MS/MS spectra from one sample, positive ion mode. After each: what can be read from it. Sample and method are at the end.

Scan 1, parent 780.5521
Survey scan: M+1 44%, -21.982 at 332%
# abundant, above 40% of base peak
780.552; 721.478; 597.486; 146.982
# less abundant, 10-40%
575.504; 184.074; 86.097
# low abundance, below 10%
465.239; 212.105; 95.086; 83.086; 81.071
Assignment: Likely formula C42H80NO8P ([M+Na]+, ion C42H80NNaO8P+). tR 8.8 min. CE 25.
Annotated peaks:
m/z 86.097 C5H12N+
m/z 146.982 C2H5NaO4P+
m/z 780.552 precursor

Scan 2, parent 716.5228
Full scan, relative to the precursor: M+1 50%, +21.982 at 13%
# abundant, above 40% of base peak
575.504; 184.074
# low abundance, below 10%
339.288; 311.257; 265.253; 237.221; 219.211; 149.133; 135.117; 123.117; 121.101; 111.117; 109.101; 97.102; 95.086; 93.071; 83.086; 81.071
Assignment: Ion formula C39H75NO8P+; adduct and structure open. tR 8.7 min. CE 25.
Annotated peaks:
m/z 81.071 C6H9+
m/z 83.086 C6H11+
m/z 95.086 C7H11+
m/z 97.102 C7H13+
m/z 109.101 C8H13+
m/z 111.117 C8H15+
m/z 121.101 C9H13+
m/z 123.117 C9H15+
m/z 135.117 C10H15+
m/z 184.074 C5H15NO4P+
m/z 265.253 C18H33O+
m/z 575.504 C37H67O4+

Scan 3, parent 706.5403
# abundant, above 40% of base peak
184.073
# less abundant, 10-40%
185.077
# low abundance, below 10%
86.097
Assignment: Likely formula C38H76NO8P ([M+H]+, ion C38H77NO8P+). tR 8.6 min. CE 25.
Annotated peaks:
m/z 184.073 C5H15NO4P+

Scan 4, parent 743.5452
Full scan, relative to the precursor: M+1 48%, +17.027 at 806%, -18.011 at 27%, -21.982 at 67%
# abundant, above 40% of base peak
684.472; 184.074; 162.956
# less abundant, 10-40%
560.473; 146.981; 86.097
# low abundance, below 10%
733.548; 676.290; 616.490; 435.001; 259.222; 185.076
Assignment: Unknown. tR 8.6 min. CE 25.

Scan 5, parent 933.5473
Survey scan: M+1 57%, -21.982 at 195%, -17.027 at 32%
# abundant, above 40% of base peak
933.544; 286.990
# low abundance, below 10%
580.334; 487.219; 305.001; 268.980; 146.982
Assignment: No confident match or formula. tR 8.7 min. CE 25.

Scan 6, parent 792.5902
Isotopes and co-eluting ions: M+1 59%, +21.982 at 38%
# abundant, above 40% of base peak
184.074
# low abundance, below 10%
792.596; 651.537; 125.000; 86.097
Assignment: ether phosphatidylcholine; PC O-38:6; C46H82NO7P; [M+H]+. tR 8.8 min. CE 25.
Annotated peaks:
m/z 86.097 C5H12N+
m/z 184.074 C5H15NO4P+
m/z 792.596 precursor

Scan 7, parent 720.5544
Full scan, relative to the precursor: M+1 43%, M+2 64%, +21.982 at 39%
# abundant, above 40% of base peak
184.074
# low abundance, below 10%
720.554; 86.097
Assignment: Ion formula C39H79NO8P+; adduct and structure open. tR 8.7 min. CE 25.
Annotated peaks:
m/z 86.097 C5H12N+
m/z 184.074 C5H15NO4P+
m/z 720.554 precursor

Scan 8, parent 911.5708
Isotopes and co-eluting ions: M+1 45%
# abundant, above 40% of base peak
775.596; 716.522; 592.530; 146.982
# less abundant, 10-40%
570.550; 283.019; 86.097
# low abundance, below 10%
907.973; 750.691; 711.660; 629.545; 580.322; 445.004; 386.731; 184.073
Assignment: Unknown. tR 8.8 min. CE 25.

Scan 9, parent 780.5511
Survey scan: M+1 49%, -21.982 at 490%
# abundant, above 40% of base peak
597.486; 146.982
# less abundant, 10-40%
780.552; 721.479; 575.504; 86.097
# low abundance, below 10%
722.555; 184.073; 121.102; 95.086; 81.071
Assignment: Likely formula C42H80NO8P ([M+Na]+, ion C42H80NNaO8P+). tR 8.5 min. CE 25.
Annotated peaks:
m/z 86.097 C5H12N+
m/z 146.982 C2H5NaO4P+
m/z 575.504 C35H68NaO4+
m/z 780.552 precursor

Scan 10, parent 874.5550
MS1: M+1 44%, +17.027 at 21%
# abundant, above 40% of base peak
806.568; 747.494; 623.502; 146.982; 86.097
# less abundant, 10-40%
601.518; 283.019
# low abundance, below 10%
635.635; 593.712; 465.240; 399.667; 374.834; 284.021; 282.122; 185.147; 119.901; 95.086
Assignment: Unassigned. tR 8.7 min. CE 25.

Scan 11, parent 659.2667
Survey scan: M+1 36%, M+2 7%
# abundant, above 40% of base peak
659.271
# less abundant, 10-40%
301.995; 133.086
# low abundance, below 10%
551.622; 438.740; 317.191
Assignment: Unknown. tR 8.7 min. CE 25.

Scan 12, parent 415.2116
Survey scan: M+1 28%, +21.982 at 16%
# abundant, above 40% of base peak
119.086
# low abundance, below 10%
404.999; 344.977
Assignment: Ion formula C24H31O6+; adduct and structure open. tR 8.6 min. CE 25.
Annotated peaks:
m/z 119.086 C9H11+
Candidates, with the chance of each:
Schizandrin, COc1cc2c(c(OC)c1OC)-c1c(cc(OC)c(OC)c1OC)CC(C)(O)C(C)C2 as [M+H-H2O]+ (0.30)
Dimethyldibenzylidene sorbitol, Cc1ccc(C2OC3COC(c4ccc(C)c(C)c4)OC3C(C(O)CO)O2)cc1C as [M+H]+ (0.06)
CCc1ccc(C2OC3COC(c4ccc(CC)cc4)OC3C(C(O)CO)O2)cc1 as [M+H]+ (0.03)
something else (0.61)

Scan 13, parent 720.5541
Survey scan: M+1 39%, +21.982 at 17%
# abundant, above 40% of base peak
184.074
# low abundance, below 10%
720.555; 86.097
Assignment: Ion formula C39H79NO8P+; adduct and structure open. Class: Glycerophospholipids. tR 8.6 min. CE 25.
Annotated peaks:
m/z 184.074 C5H15NO4P+
m/z 720.555 precursor

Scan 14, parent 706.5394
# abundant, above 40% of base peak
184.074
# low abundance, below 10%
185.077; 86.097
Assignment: Likely formula C38H76NO8P ([M+H]+, ion C38H77NO8P+). Class: Glycerophospholipids. tR 8.7 min. CE 25.
Annotated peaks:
m/z 184.074 C5H15NO4P+

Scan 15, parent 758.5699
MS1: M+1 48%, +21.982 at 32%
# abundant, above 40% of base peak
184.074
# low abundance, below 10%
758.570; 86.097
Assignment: Lipid PC 34:2 (C42H80NO8P, [M+H]+); chains and positions are not fixed. tR 8.7 min. CE 25.
Annotated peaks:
m/z 86.097 C5H12N+
m/z 184.074 C5H15NO4P+
m/z 758.570 precursor

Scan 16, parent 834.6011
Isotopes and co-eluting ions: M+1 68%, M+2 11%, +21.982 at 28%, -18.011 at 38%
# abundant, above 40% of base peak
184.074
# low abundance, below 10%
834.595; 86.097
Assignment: Likely formula C48H84NO8P ([M+H]+, ion C48H85NO8P+). tR 8.7 min. CE 25.
Annotated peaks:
m/z 86.097 C5H12N+
m/z 184.074 C5H15NO4P+
m/z 834.595 precursor

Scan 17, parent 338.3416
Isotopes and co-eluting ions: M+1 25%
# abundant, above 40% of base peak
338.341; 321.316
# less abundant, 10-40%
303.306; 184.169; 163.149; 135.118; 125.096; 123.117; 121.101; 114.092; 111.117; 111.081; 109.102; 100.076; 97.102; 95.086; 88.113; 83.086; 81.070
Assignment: Level 3: C22H43NO | [M+H]+ | NCCCCCCCCCCCCCCCC(=O)C1CCCCC1 or isomer Chain, branch and double-bond positions are not determined. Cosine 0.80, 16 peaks. tR 8.6 min. CE 25.
Annotated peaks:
m/z 81.070 C6H9+
m/z 83.086 C6H11+
m/z 95.086 C7H11+
m/z 97.102 C7H13+
m/z 100.076 C5H10NO+
m/z 109.102 C8H13+
m/z 111.081 C7H11O+
m/z 111.117 C8H15+
m/z 114.092 C6H12NO+
m/z 121.101 C9H13+
m/z 123.117 C9H15+
m/z 125.096 C8H13O+
m/z 135.118 C10H15+
m/z 163.149 C12H19+
m/z 303.306 C22H39+ (loss of H2O + NH3)
m/z 321.316 C22H41O+ (loss of NH3)
m/z 338.341 precursor

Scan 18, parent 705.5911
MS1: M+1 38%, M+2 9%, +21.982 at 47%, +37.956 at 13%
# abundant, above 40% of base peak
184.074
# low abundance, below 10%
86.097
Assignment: Ion formula C39H82N2O6P+; adduct and structure open. tR 8.8 min. CE 25.
Annotated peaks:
m/z 184.074 C5H15NO4P+

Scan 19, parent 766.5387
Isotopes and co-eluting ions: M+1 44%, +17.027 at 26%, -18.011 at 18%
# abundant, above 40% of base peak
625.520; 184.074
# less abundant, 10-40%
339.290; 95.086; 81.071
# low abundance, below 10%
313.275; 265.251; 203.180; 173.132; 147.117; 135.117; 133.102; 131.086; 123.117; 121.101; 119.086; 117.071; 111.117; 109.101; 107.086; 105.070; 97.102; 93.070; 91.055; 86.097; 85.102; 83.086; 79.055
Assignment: Ion formula C43H77NO8P+; adduct and structure open. Class: Glycerophospholipids. tR 8.7 min. CE 25.
Annotated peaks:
m/z 79.055 C6H7+
m/z 81.071 C6H9+
m/z 83.086 C6H11+
m/z 86.097 C5H12N+
m/z 91.055 C7H7+
m/z 93.070 C7H9+
m/z 95.086 C7H11+
m/z 105.070 C8H9+
m/z 107.086 C8H11+
m/z 109.101 C8H13+
m/z 119.086 C9H11+
m/z 121.101 C9H13+
m/z 131.086 C10H11+
m/z 135.117 C10H15+
m/z 184.074 C5H15NO4P+
m/z 203.180 C15H23+

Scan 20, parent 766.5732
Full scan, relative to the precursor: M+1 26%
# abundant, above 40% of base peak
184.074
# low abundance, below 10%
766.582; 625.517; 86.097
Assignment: ether phosphatidylcholine; PC O-36:5; C44H80NO7P; [M+H]+. tR 8.6 min. CE 25.
Annotated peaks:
m/z 86.097 C5H12N+
m/z 184.074 C5H15NO4P+
m/z 766.582 precursor

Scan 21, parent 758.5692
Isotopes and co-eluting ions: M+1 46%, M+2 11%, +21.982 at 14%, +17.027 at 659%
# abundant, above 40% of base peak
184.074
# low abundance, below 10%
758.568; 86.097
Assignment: Lipid PC 34:2 (C42H80NO8P, [M+H]+); chains and positions are not fixed. tR 8.8 min. CE 25.
Annotated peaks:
m/z 86.097 C5H12N+
m/z 184.074 C5H15NO4P+
m/z 758.568 precursor

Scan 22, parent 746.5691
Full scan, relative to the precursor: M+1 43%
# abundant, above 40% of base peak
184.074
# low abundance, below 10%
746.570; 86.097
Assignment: Likely formula C41H80NO8P ([M+H]+, ion C41H81NO8P+). Class: Glycerophospholipids. tR 8.8 min. CE 25.
Annotated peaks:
m/z 86.097 C5H12N+
m/z 184.074 C5H15NO4P+
m/z 746.570 precursor

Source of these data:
Sample origin: Homo sapiens
Instrument: Thermo Q Exactive Orbitrap
Sample metadata: blank or medium control
Strain: RCC4
Method: positive ion mode
Extract: methanol-chloroform lipid extraction
Genotype: control shRNA (shNC)
Medium: DMEM with 10% fetal bovine serum
Material: renal cancer cells
Project: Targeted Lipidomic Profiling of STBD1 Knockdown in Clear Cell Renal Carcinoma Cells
